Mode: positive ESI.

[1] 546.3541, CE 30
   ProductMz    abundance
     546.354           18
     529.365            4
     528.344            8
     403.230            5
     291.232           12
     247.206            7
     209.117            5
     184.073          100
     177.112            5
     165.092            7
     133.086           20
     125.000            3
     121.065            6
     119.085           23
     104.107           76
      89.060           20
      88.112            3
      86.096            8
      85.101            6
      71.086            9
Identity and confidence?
[M+H]+ of C28H52NO7P. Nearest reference: LPC 20:3; the fit is partial. (lysophosphatidylcholine). Eluted at 2.8 min.
Peaks: 546.354: C28H53NO7P+ (precursor); 528.344: C28H51NO6P+ loss of H2O; 291.232: C19H31O2+; 247.206: C17H27O+; 184.073: C5H15NO4P+; 165.092: C10H13O2+; 125.000: C2H6O4P+; 121.065: C8H9O+; 104.107: C5H14NO+

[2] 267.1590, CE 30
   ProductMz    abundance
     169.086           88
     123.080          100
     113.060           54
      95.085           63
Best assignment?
Ion formula C15H23O4+; adduct and structure open. Eluted at 2.8 min.
Candidates for C15H22O4 [M+H]+, with the chance of each: 0.26 CCC(C)(C)C(=O)OC1C2CC3C1OC(=O)C3(C)C2; 0.12 Trichodermarin A, CC1=CC23OC4CC(O)C(C)(C4(CO)O2)C3(C)CC1; 0.62 none of these
Peaks: 169.086: C9H13O3+ loss of C6H10O; 123.080: C8H11O+; 113.060: C6H9O2+; 95.085: C7H11+

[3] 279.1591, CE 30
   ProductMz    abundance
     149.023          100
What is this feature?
Ion formula C16H23O4+; adduct and structure open. Likely class: Benzene and substituted derivatives. Eluted at 2.8 min.
Candidates for C16H22O4 [M+H]+, with the chance of each: 0.26 Dibutyl phthalate, CCCCOC(=O)c1ccccc1C(=O)OCCCC; 0.10 Diisobutyl phthalate, CC(C)COC(=O)c1ccccc1C(=O)OCC(C)C; 0.08 Octyl hydrogen phthalate, CCCCCCCCOC(=O)c1ccccc1C(=O)O; 0.56 none of these
Peaks: 149.023: C8H5O3+

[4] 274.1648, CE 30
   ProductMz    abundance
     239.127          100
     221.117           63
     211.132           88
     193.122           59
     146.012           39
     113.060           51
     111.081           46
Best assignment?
Ion C13H24NO5+, likely [M+NH4]+ of C13H20O5; structure open. Eluted at 2.8 min.
Peaks: 239.127: C13H19O4+ loss of H2O + NH3; 221.117: C13H17O3+ loss of 2 H2O + NH3; 211.132: C12H19O3+ loss of CH5NO2; 193.122: C12H17O2+ loss of CH7NO3; 113.060: C6H9O2+; 111.081: C7H11O+

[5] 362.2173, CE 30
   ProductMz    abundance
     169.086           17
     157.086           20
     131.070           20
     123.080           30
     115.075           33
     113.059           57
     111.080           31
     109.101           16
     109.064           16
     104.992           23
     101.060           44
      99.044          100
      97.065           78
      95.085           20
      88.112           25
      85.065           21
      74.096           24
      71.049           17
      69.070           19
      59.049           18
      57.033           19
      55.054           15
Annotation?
Ion formula C17H32NO7+; adduct and structure open. Eluted at 2.8 min.
Peaks: 169.086: C9H13O3+; 157.086: C8H13O3+; 131.070: C6H11O3+; 123.080: C8H11O+; 115.075: C6H11O2+; 113.059: C6H9O2+; 111.080: C7H11O+; 109.101: C8H13+; 109.064: C7H9O+; 101.060: C5H9O2+; 99.044: C5H7O2+; 97.065: C6H9O+; 95.085: C7H11+; 85.065: C5H9O+; 71.049: C4H7O+; 69.070: C5H9+; 59.049: C3H7O+; 57.033: C3H5O+; 55.054: C4H7+

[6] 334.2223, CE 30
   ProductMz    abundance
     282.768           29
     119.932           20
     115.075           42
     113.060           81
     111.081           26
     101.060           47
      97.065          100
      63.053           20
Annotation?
Ion formula C16H32NO6+; adduct and structure open. Eluted at 2.8 min.
Peaks: 115.075: C6H11O2+; 113.060: C6H9O2+; 111.081: C7H11O+; 101.060: C5H9O2+; 97.065: C6H9O+

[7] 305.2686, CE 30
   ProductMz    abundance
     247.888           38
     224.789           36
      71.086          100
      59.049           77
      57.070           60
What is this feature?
Ion formula C17H37O4+; adduct and structure open. Likely class: Organooxygen compounds. Eluted at 2.8 min.
Candidates for C17H36O4 [M+H]+, with the chance of each: 0.19 2-[2-(2-undecoxyethoxy)ethoxy]ethanol, CCCCCCCCCCCOCCOCCOCCO; 0.81 none of these
Peaks: 71.086: C5H11+; 59.049: C3H7O+; 57.070: C4H9+

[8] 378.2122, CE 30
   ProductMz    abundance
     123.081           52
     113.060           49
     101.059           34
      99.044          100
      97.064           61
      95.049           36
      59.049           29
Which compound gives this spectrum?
Ion C17H32NO8+, likely [M+NH4]+ of C17H28O8; structure open. Eluted at 2.9 min.
Candidates for C17H28O8 [M+NH4]+, with the chance of each: 0.28 C(OCC(COCC1CO1)(COCC1CO1)COCC1CO1)C1CO1; 0.05 CCC(=O)OCC(COC(=O)CC)(COC(=O)CC)COC(=O)CC; 0.67 none of these
Peaks: 123.081: C8H11O+; 113.060: C6H9O2+; 101.059: C5H9O2+; 99.044: C5H7O2+; 97.064: C6H9O+; 95.049: C6H7O+; 59.049: C3H7O+

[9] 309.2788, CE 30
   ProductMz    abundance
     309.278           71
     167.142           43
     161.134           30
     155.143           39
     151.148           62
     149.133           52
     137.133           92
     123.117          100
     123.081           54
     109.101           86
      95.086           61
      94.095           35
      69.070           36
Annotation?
Ion formula C20H37O2+; adduct and structure open. Eluted at 2.9 min.
Peaks: 309.278: C20H37O2+ (precursor); 167.142: C11H19O+; 155.143: C10H19O+; 151.148: C11H19+; 149.133: C11H17+; 137.133: C10H17+; 123.117: C9H15+; 123.081: C8H11O+; 109.101: C8H13+; 95.086: C7H11+; 69.070: C5H9+

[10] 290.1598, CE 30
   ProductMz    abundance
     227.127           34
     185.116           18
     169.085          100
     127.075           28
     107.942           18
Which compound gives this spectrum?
Ion C13H24NO6+, likely [M+NH4]+ of C13H20O6; structure open. Eluted at 2.9 min.
Peaks: 227.127: C12H19O4+ loss of CH5NO2; 185.116: C10H17O3+; 169.085: C9H13O3+; 127.075: C7H11O2+

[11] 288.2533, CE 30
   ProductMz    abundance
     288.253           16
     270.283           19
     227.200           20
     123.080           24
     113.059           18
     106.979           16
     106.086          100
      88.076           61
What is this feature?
[M+H]+ of C16H33NO3: Lauryl diethanolamide, CCCCCCCCCCCC(=O)N(CCO)CCO, or an isomer much like it. Eluted at 2.9 min.
Candidates for C16H33NO3 [M+H]+, with the chance of each: 0.15 Lauryl diethanolamide, CCCCCCCCCCCC(=O)N(CCO)CCO; 0.85 none of these
Peaks: 288.253: C16H34NO3+ (precursor); 227.200: C14H27O2+ loss of C2H7NO; 123.080: C8H11O+; 113.059: C6H9O2+; 106.086: C4H12NO2+; 88.076: C4H10NO+

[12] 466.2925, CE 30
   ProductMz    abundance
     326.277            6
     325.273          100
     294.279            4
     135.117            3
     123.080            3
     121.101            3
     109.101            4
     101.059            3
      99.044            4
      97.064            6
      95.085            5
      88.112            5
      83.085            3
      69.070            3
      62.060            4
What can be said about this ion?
Lipid: LPE 17:1 (C22H44NO7P, [M+H]+). Eluted at 2.9 min.
Peaks: 325.273: C20H37O3+; 97.064: C6H9O+; 95.085: C7H11+; 88.112: C5H14N+

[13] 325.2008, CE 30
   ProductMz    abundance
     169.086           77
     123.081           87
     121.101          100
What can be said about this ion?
Ion formula C18H29O5+; adduct and structure open. Eluted at 2.9 min.
Candidates for C18H28O5 [M+H]+, with the chance of each: 0.04 C=C(C)OC1OC2OC3(C)CCC4C(C)CCC(C1C)C24OO3; 0.04 CC(=O)CC1OC2OC3(C)CCC4C(C)CCC(C1C)C24OO3; 0.03 C=CCCCC1COCC1OC(=O)CC(C(=O)O)C1CCCC1; 0.89 none of these
Peaks: 169.086: C9H13O3+; 123.081: C8H11O+; 121.101: C9H13+

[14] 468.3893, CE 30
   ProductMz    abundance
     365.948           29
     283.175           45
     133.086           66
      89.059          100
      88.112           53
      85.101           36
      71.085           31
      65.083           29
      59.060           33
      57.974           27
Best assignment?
Ion formula C24H54NO7+; adduct and structure open. Eluted at 2.9 min.
Peaks: 283.175: C12H27O7+; 85.101: C6H13+; 71.085: C5H11+

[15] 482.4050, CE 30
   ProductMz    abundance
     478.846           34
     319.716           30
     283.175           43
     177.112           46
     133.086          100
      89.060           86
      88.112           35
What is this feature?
Ion formula C25H56NO7+; adduct and structure open. Likely class: Organooxygen compounds. Eluted at 2.9 min.
Peaks: 283.175: C12H27O7+

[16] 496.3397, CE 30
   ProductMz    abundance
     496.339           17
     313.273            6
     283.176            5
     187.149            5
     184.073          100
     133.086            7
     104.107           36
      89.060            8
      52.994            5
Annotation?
Ion formula C24H51NO7P+; adduct and structure open. Likely class: Glycerophospholipids. Eluted at 2.9 min.
Peaks: 496.339: C24H51NO7P+ (precursor); 313.273: C19H37O3+; 184.073: C5H15NO4P+; 104.107: C5H14NO+

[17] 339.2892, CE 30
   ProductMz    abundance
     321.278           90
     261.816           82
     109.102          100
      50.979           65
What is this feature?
Ion formula C21H39O3+; adduct and structure open. Eluted at 2.9 min.
Peaks: 321.278: C21H37O2+ loss of H2O; 109.102: C8H13+

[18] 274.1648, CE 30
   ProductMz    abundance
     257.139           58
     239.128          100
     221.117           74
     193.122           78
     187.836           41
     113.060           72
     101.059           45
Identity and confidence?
Ion C13H24NO5+, likely [M+NH4]+ of C13H20O5; structure open. Eluted at 2.9 min.
Peaks: 257.139: C13H21O5+ loss of NH3; 239.128: C13H19O4+ loss of H2O + NH3; 221.117: C13H17O3+ loss of 2 H2O + NH3; 193.122: C12H17O2+ loss of CH7NO3; 113.060: C6H9O2+; 101.059: C5H9O2+

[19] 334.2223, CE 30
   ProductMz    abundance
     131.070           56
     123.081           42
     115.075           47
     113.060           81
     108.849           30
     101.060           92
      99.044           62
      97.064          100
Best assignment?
Ion formula C16H32NO6+; adduct and structure open. Eluted at 2.9 min.
Peaks: 131.070: C6H11O3+; 123.081: C8H11O+; 115.075: C6H11O2+; 113.060: C6H9O2+; 101.060: C5H9O2+; 99.044: C5H7O2+; 97.064: C6H9O+

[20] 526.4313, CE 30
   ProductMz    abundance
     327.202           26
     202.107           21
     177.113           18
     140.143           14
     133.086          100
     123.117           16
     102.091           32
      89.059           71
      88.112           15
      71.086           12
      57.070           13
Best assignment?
Ion formula C27H60NO8+; adduct and structure open. Likely class: Organooxygen compounds. Eluted at 2.9 min.
Peaks: 327.202: C14H31O8+; 202.107: C9H16NO4+; 123.117: C9H15+; 71.086: C5H11+; 57.070: C4H9+

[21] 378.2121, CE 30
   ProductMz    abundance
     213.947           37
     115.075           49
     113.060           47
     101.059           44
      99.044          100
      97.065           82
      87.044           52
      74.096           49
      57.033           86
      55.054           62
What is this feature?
Ion formula C17H32NO8+; adduct and structure open. Eluted at 3.0 min.
Peaks: 115.075: C6H11O2+; 113.060: C6H9O2+; 101.059: C5H9O2+; 99.044: C5H7O2+; 97.065: C6H9O+; 87.044: C4H7O2+; 57.033: C3H5O+; 55.054: C4H7+

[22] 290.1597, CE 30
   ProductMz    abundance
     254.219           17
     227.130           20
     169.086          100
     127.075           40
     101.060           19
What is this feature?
Ion formula C13H24NO6+; adduct and structure open. Eluted at 3.0 min.
Peaks: 169.086: C9H13O3+; 127.075: C7H11O2+; 101.060: C5H9O2+

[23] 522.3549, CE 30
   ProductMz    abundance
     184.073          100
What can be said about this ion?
Ion formula C26H53NO7P+; adduct and structure open. Likely class: Glycerophospholipids. Eluted at 3.0 min.
Peaks: 184.073: C5H15NO4P+

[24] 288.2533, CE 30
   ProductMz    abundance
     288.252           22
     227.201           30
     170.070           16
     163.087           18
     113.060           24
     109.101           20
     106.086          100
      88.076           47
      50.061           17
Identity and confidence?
[M+H]+ of C16H33NO3: Lauryl diethanolamide, CCCCCCCCCCCC(=O)N(CCO)CCO, or an isomer much like it. Likely class: Fatty Acyls. Eluted at 3.0 min.
Candidates for C16H33NO3 [M+H]+, with the chance of each: 0.15 Lauryl diethanolamide, CCCCCCCCCCCC(=O)N(CCO)CCO; 0.85 none of these
Peaks: 288.252: C16H34NO3+ (precursor); 113.060: C6H9O2+; 109.101: C8H13+; 106.086: C4H12NO2+; 88.076: C4H10NO+

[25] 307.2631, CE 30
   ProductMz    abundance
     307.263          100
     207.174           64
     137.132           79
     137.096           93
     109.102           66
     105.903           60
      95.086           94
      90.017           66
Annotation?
Ion formula C20H35O2+; adduct and structure open. Eluted at 3.0 min.
Candidates for C20H34O2 [M+H]+, with the chance of each: 0.10 C=CC(C)(CCC=C(C)C)OC=CC(C)(O)CCC=C(C)C; 0.03 3,7-dimethylocta-1,6-dien-3-yl 3,7-dimethyloct-6-enoate, C=CC(C)(CCC=C(C)C)OC(=O)CC(C)CCC=C(C)C; 0.87 none of these
Peaks: 307.263: C20H35O2+ (precursor); 207.174: C14H23O+; 137.132: C10H17+; 137.096: C9H13O+; 109.102: C8H13+; 95.086: C7H11+

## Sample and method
Sample origin: Caenorhabditis elegans
Acquired on: Thermo Orbitrap ID-X Tribrid
Medium: NGM plates with OP50, 51 mM NaCl
Material: whole worms (day 1 adults)
Time: day 1 adult
Genotype: osm-8(dr170) mutant
Method: positive mode lipidomics, C18
Sample: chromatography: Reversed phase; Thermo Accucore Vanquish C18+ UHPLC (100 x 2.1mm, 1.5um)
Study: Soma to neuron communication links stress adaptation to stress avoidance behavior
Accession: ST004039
